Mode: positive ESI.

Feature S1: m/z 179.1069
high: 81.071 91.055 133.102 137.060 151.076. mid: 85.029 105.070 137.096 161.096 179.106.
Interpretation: The ion is C11H15O2+. Retention 7.1 min.
Annotated peaks: m/z 81.071 C6H9+ (loss of C5H6O2); m/z 85.029 C4H5O2+ (loss of C7H10); m/z 91.055 C7H7+ (loss of C4H8O2); m/z 105.070 C8H9+ (loss of C3H6O2); m/z 133.102 C10H13+ (loss of CH2O2); m/z 137.060 C8H9O2+ (loss of C3H6); m/z 137.096 C9H13O+ (loss of C2H2O); m/z 151.076 C9H11O2+ (loss of C2H4); m/z 161.096 C11H13O+ (loss of H2O); m/z 179.106 C11H15O2+ (precursor)

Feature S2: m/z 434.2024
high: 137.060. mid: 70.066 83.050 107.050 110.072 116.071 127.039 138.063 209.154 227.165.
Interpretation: C19H32NO10+; most likely C19H28O10 as [M+NH4]+. No structure assigned. Retention 7.1 min.
Annotated peaks: m/z 83.050 C5H7O+; m/z 107.050 C7H7O+; m/z 127.039 C6H7O3+; m/z 137.060 C8H9O2+; m/z 209.154 C13H21O2+; m/z 227.165 C13H23O3+

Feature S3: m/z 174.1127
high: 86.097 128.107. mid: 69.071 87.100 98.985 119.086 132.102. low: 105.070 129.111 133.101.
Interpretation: Level 2: N-acetyl-l-leucine | C8H15NO3 | [M+H]+ | C(C(C)C)C(NC(C)=O)C(=O)O Ambiguous: N-Acetyl-D-allo-isoleucine (CCC(C)C(NC(C)=O)C(=O)O) fits too. Compound class: Organic acids and derivatives > Carboxylic acids and derivatives. Retention 7.1 min.
Annotated peaks: m/z 86.097 C5H12N+ (loss of C3H4O3); m/z 128.107 C7H14NO+ (loss of CH2O2); m/z 132.102 C6H14NO2+ (loss of C2H2O)

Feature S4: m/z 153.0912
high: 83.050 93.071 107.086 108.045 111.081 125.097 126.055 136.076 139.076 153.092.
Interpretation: The ion is C9H13O2+. Retention 7.1 min.
Possible structures for C9H12O2 [M+H]+ (probability): 2-Propenyl 2,4-hexadienoate, C=CCOC(=O)C=CC=CC: 0.08; [(2Z,4Z)-hepta-2,4,6-trienyl] acetate, C=CC=CC=CCOC(C)=O: 0.03; something else: 0.89
Annotated peaks: m/z 83.050 C5H7O+ (loss of C4H6O); m/z 93.071 C7H9+ (loss of C2H4O2); m/z 107.086 C8H11+ (loss of CH2O2); m/z 111.081 C7H11O+ (loss of C2H2O); m/z 125.097 C8H13O+ (loss of CO); m/z 139.076 C8H11O2+ (loss of CH2); m/z 153.092 C9H13O2+ (precursor)

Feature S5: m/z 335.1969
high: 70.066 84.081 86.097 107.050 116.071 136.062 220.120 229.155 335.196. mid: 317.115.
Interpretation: C18H27N2O4+; most likely C18H26N2O4 as [M+H]+. No structure assigned. Retention 7.1 min.
Annotated peaks: m/z 70.066 C4H8N+; m/z 84.081 C5H10N+; m/z 86.097 C5H12N+; m/z 107.050 C7H7O+; m/z 116.071 C5H10NO2+; m/z 229.155 C11H21N2O3+; m/z 335.196 C18H27N2O4+ (precursor)

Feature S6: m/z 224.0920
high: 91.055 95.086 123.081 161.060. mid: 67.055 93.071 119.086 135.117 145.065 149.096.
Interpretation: The ion is C11H14NO4+. Retention 7.1 min.
Annotated peaks: m/z 67.055 C5H7+; m/z 91.055 C7H7+; m/z 93.071 C7H9+; m/z 95.086 C7H11+; m/z 119.086 C9H11+; m/z 123.081 C8H11O+; m/z 145.065 C10H9O+ (loss of CH5NO3); m/z 149.096 C10H13O+ (loss of CHNO3); m/z 161.060 C10H9O2+ (loss of CH5NO2)

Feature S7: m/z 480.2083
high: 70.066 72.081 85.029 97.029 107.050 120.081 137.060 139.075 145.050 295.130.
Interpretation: The ion is C20H34NO12+. Retention 7.2 min.
Annotated peaks: m/z 85.029 C4H5O2+; m/z 97.029 C5H5O2+; m/z 107.050 C7H7O+; m/z 137.060 C8H9O2+; m/z 139.075 C8H11O2+; m/z 145.050 C6H9O4+

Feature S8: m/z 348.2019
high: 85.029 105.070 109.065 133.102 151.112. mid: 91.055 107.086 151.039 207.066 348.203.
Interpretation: C16H30NO7+; most likely C16H26O7 as [M+NH4]+. No structure assigned. Likely class: Prenol lipids. Retention 7.1 min.
Annotated peaks: m/z 85.029 C4H5O2+; m/z 91.055 C7H7+; m/z 105.070 C8H9+; m/z 107.086 C8H11+; m/z 109.065 C7H9O+; m/z 133.102 C10H13+; m/z 151.039 C8H7O3+; m/z 151.112 C10H15O+; m/z 348.203 C16H30NO7+ (precursor)

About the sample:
Species: Cyrtopodium glutiniferum
MS platform: Q Exactive Plus
Preparation in this study: Orchid extracts analysed on a Q Exactive Plus mass spectrometer.
Study: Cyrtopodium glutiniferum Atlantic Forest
